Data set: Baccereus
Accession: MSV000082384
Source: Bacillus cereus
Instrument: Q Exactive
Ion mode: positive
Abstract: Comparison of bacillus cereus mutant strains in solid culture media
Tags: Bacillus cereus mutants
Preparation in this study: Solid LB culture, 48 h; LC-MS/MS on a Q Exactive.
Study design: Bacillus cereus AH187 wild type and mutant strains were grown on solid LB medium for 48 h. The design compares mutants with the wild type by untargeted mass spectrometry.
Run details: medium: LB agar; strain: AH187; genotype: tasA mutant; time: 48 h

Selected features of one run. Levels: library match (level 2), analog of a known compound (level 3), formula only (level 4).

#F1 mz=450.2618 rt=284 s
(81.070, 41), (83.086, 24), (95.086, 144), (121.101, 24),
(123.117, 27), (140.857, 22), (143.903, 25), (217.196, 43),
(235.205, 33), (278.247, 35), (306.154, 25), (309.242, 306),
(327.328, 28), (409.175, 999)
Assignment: [M+H]+ of LPE 16:2, C21H40NO7P (rule-based lipid annotation).
Fragment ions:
  309.242 C19H33O3+
  217.196 C16H25+
  95.086 C7H11+
  81.070 C6H9+

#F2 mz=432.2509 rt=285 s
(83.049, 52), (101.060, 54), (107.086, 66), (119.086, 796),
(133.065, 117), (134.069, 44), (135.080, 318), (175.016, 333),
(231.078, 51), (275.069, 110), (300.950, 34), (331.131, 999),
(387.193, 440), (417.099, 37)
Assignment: Ion formula C21H39NO6P+; adduct and structure open. Another ion of the same compound would help confirm this.
Fragment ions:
  387.193 C19H32O6P+ (loss of C2H7N)
  331.131 C15H24O6P+
  275.069 C11H16O6P+
  231.078 C10H16O4P+
  175.016 C6H8O4P+
  135.080 C9H11O+
  133.065 C9H9O+
  119.086 C9H11+
  107.086 C8H11+
  101.060 C5H9O2+
  83.049 C5H7O+

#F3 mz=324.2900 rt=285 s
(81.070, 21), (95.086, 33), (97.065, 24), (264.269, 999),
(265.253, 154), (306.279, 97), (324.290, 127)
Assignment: Ion formula C20H38NO2+; adduct and structure open.
Fragment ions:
  324.290 C20H38NO2+ precursor
  306.279 C20H36NO+ (loss of H2O)
  265.253 C18H33O+ (loss of C2H5NO)
  264.269 C18H34N+ (loss of C2H4O2)

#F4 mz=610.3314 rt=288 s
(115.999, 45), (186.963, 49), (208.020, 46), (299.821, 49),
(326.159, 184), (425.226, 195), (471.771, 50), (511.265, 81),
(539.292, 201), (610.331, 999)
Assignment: Unknown.

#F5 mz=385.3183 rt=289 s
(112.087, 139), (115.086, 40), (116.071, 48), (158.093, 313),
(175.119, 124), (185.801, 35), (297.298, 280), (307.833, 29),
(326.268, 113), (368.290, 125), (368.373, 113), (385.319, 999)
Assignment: Ion C20H41N4O3+, likely [M+H]+ of C20H40N4O3; structure open. Likely class: Carboxylic acids and derivatives.
Fragment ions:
  385.319 C20H41N4O3+ precursor
  368.290 C20H38N3O3+ (loss of NH3)
  326.268 C19H36NO3+ (loss of CH5N3)
  175.119 C6H15N4O2+
  158.093 C6H12N3O2+
  116.071 C5H10NO2+
  115.086 C5H11N2O+
  112.087 C5H10N3+
Structure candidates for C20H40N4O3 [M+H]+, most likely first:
  0.21 C14:0 N-Acyl Arginine, CCCCCCCCCCCCCC(=O)NC(CCCN=C(N)N)C(=O)O
  0.79 something else

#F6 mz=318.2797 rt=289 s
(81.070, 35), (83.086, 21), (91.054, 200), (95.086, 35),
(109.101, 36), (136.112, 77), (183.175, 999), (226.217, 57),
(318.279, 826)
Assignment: Ion formula C21H36NO+; adduct and structure open.
Fragment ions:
  318.279 C21H36NO+ precursor
  226.217 C14H28NO+ (loss of C7H8)
  183.175 C12H23O+
  136.112 C9H14N+
  91.054 C7H7+

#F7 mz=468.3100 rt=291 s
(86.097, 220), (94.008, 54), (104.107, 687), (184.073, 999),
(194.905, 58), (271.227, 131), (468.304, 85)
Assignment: Lipid: LPC 14:0 (C22H46NO7P, [M+H]+).
Fragment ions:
  468.304 C22H47NO7P+ precursor
  271.227 C16H31O3+
  184.073 C5H15NO4P+
  104.107 C5H14NO+
  86.097 C5H12N+

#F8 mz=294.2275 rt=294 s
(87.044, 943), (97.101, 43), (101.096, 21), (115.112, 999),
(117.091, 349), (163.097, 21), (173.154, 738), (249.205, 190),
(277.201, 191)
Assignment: Ion C14H32NO5+, likely [M+NH4]+ of C14H28O5; structure open.
Fragment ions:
  277.201 C14H29O5+ (loss of NH3)
  249.205 C13H29O4+ (loss of CH3NO)
  173.154 C10H21O2+
  117.091 C6H13O2+
  115.112 C7H15O+
  97.101 C7H13+
  87.044 C4H7O2+
Structure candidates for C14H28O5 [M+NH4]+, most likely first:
  0.09 2-[2-(2-butoxypropoxy)propoxy]propyl formate, CCCCOC(C)COC(C)COC(C)COC=O
  0.07 CCCCOCC(C)OCC(C)OCC(C)OC=O (in silico)
  0.03 CCCCOCCCOCCCOCCCOC=O (in silico)
  0.03 2-[2-(2-butan-2-yloxypropoxy)propoxy]propyl formate, CCC(C)OC(C)COC(C)COC(C)COC=O
  0.78 something else

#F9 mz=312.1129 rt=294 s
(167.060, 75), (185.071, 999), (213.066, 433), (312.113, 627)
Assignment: Ion C20H14N3O+, likely [M+H]+ of C20H13N3O; structure open.
Fragment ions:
  312.113 C20H14N3O+ precursor
  185.071 C11H9N2O+
  167.060 C11H7N2+
Structure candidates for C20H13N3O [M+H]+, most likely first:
  0.16 (1H-Indol-3-yl)(9H-pyrido[3,4-b]indol-1-yl)methanone, O=C(c1c[nH]c2ccccc12)c1nccc2c1[nH]c1ccccc12
  0.10 Marinoquinoline F, O=C(c1c[nH]c2ccccc12)c1nc2ccccc2c2cc[nH]c12
  0.74 something else

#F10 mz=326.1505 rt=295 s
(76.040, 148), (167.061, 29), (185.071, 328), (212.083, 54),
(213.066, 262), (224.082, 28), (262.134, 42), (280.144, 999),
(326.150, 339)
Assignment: Ion C18H20N3O3+, likely [M+H]+ of C18H19N3O3; structure open.
Fragment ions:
  326.150 C18H20N3O3+ precursor
  280.144 C17H18N3O+ (loss of CH2O2)
  262.134 C17H16N3+ (loss of CH2O2 + H2O)
  213.066 C12H9N2O2+
  212.083 C12H10N3O+
  185.071 C11H9N2O+
  76.040 C2H6NO2+
Structure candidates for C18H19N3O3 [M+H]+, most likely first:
  0.05 CCC(C)C(NC(=O)c1cc2c(cn1)[nH]c1ccccc12)C(=O)O
  0.04 CC(C)CC(NC(=O)c1nccc2c1[nH]c1ccccc12)C(=O)O (in silico)
  0.03 CC(C)CC(NC(=O)c1cc2c(cn1)[nH]c1ccccc12)C(=O)O
  0.88 something else

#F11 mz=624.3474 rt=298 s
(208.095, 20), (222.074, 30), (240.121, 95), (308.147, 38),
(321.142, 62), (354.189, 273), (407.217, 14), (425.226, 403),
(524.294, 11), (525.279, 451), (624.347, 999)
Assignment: Ion C29H51N3NaO10+, likely [M+Na]+ of C29H51N3O10; structure open.
Fragment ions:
  624.347 C29H51N3NaO10+ precursor
  525.279 C24H42N2NaO9+ (loss of C5H9NO)
  425.226 C19H34N2NaO7+
  354.189 C16H29NNaO6+
  321.142 C14H22N2NaO5+
  240.121 C10H19NNaO4+
  222.074 C9H13NNaO4+
  208.095 C9H15NNaO3+

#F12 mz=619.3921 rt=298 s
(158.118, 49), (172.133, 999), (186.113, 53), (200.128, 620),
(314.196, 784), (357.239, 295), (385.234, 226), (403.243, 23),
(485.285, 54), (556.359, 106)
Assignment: Ion C29H55N4O10+, likely [M+NH4]+ of C29H51N3O10; structure open. Likely class: Peptidomimetics.
Fragment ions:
  556.359 C28H50N3O8+ (loss of CH5NO2)
  485.285 C24H41N2O8+
  385.234 C19H33N2O6+
  357.239 C18H33N2O5+
  314.196 C16H28NO5+
  200.128 C10H18NO3+
  186.113 C9H16NO3+
  172.133 C9H18NO2+
  158.118 C8H16NO2+

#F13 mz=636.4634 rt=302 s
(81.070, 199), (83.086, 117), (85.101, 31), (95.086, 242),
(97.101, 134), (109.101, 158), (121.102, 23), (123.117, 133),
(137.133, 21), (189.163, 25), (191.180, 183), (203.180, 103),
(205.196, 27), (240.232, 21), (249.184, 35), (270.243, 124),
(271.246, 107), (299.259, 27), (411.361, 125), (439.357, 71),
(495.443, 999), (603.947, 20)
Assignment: PE 28:0, C33H66NO8P, [M+H]+; phosphatidylethanolamine by its class-specific fragments.
Fragment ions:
  495.443 C31H59O4+
  439.357 C30H47O2+
  270.243 C16H32NO2+
  203.180 C15H23+
  191.180 C14H23+
  123.117 C9H15+
  109.101 C8H13+
  97.101 C7H13+
  95.086 C7H11+
  83.086 C6H11+
  81.070 C6H9+

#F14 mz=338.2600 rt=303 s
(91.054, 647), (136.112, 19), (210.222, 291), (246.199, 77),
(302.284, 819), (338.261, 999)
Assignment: Ion formula C21H37ClN+; adduct and structure open.
Fragment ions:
  338.261 C21H37ClN+ precursor
  302.284 C21H36N+ (loss of HCl)
  246.199 C14H29ClN+ (loss of C7H8)
  210.222 C14H28N+
  91.054 C7H7+

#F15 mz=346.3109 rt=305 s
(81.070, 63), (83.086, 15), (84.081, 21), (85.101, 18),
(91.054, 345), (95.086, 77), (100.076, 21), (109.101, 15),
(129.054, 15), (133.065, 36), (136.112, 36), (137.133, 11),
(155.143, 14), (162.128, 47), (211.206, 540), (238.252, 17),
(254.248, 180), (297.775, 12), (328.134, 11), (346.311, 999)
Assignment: Ion C23H40NO+, likely [M]+ of C23H40NO; structure open. Likely class: Benzene and substituted derivatives.
Fragment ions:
  346.311 C23H40NO+ precursor
  254.248 C16H32NO+ (loss of C7H8)
  211.206 C14H27O+
  162.128 C11H16N+
  136.112 C9H14N+
  133.065 C9H9O+
  95.086 C7H11+
  91.054 C7H7+
  81.070 C6H9+
Structure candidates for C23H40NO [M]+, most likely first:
  0.06 CC(=O)CCCCCCCCCCCC[N+](C)(C)Cc1ccccc1
  0.04 CCCCCCCCCCCC(=O)CC[N+](C)(C)Cc1ccccc1 (in silico)
  0.03 CCCCCCCCC(=O)CCCCC[N+](C)(C)Cc1ccccc1 (in silico)
  0.87 something else

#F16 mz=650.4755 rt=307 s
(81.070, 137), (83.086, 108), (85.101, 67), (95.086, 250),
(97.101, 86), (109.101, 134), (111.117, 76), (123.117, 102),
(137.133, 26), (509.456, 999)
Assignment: PE 29:0, C34H68NO8P, [M+H]+; phosphatidylethanolamine by its class-specific fragments.
Fragment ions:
  509.456 C32H61O4+
  123.117 C9H15+
  111.117 C8H15+
  109.101 C8H13+
  97.101 C7H13+
  95.086 C7H11+
  85.101 C6H13+
  83.086 C6H11+
  81.070 C6H9+

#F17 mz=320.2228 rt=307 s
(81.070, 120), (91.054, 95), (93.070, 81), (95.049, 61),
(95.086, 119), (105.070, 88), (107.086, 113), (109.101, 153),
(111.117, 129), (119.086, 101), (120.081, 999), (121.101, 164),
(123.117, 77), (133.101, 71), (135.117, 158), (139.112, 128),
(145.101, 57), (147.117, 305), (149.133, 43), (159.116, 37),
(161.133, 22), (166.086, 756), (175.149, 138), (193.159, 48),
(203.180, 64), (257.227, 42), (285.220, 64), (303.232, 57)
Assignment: Formula C19H29NO3, ion [M+H]+. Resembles Phe-C10:0 (CCCCCCCCCC(=O)NC(Cc1ccccc1)C(=O)O) but not peak for peak; possibly an isomer.
Fragment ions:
  175.149 C13H19+
  166.086 C9H12NO2+
  147.117 C11H15+
  139.112 C9H15O+
  135.117 C10H15+
  133.101 C10H13+
  123.117 C9H15+
  121.101 C9H13+
  120.081 C8H10N+
  119.086 C9H11+
  111.117 C8H15+
  109.101 C8H13+
  107.086 C8H11+
  105.070 C8H9+
  95.086 C7H11+
  95.049 C6H7O+
  93.070 C7H9+
  81.070 C6H9+

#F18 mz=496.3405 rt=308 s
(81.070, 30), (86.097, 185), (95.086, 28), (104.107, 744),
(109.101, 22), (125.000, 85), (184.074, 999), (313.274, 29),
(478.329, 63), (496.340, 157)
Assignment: Level 3: LPC 16:0 | C24H50NO7P | [M+H]+. Branching and the place of the chain on the backbone are not determined.
Fragment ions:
  496.340 C24H51NO7P+ precursor
  478.329 C24H49NO6P+ (loss of H2O)
  184.074 C5H15NO4P+
  125.000 C2H6O4P+
  104.107 C5H14NO+
  86.097 C5H12N+

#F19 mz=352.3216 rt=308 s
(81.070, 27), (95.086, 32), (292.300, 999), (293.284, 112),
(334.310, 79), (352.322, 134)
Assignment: Ion formula C22H42NO2+; adduct and structure open.
Fragment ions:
  352.322 C22H42NO2+ precursor
  334.310 C22H40NO+ (loss of H2O)
  293.284 C20H37O+ (loss of C2H5NO)
  292.300 C20H38N+ (loss of C2H4O2)

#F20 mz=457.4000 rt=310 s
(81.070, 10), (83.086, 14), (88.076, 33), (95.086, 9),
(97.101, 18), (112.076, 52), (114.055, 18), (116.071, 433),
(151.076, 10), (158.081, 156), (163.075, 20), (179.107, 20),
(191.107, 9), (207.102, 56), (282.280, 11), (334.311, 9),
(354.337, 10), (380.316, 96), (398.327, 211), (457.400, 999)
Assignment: Ion formula C26H53N2O4+; adduct and structure open.
Fragment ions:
  457.400 C26H53N2O4+ precursor
  398.327 C23H44NO4+ (loss of C3H9N)
  380.316 C23H42NO3+ (loss of C3H11NO)
  207.102 C12H15O3+
  179.107 C11H15O2+
  163.075 C10H11O2+
  158.081 C7H12NO3+
  116.071 C5H10NO2+
  114.055 C5H8NO2+
  112.076 C6H10NO+
  97.101 C7H13+
  88.076 C4H10NO+

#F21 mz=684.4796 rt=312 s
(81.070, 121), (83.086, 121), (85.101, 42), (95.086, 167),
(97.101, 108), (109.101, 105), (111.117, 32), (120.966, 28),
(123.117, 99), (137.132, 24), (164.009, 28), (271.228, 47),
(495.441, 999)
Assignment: Fragments are those of a phosphatidylglycerol (or its isomer BMP). Mass fits PG 28:0, C34H67O10P, as [M+NH4]+.
Fragment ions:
  495.441 C31H59O4+
  271.228 C16H31O3+
  123.117 C9H15+
  109.101 C8H13+
  97.101 C7H13+
  95.086 C7H11+
  85.101 C6H13+
  83.086 C6H11+
  81.070 C6H9+

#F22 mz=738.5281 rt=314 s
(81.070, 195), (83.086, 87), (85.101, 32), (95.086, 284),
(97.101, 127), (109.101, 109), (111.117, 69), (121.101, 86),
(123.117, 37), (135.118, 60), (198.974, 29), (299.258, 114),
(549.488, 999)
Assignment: PG 32:1, C38H73O10P, [M+NH4]+; phosphatidylglycerol (or its isomer BMP) by its class-specific fragments. Only the total of carbons and double bonds is known.
Fragment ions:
  549.488 C35H65O4+
  299.258 C18H35O3+
  135.118 C10H15+
  121.101 C9H13+
  111.117 C8H15+
  109.101 C8H13+
  97.101 C7H13+
  95.086 C7H11+
  83.086 C6H11+
  81.070 C6H9+
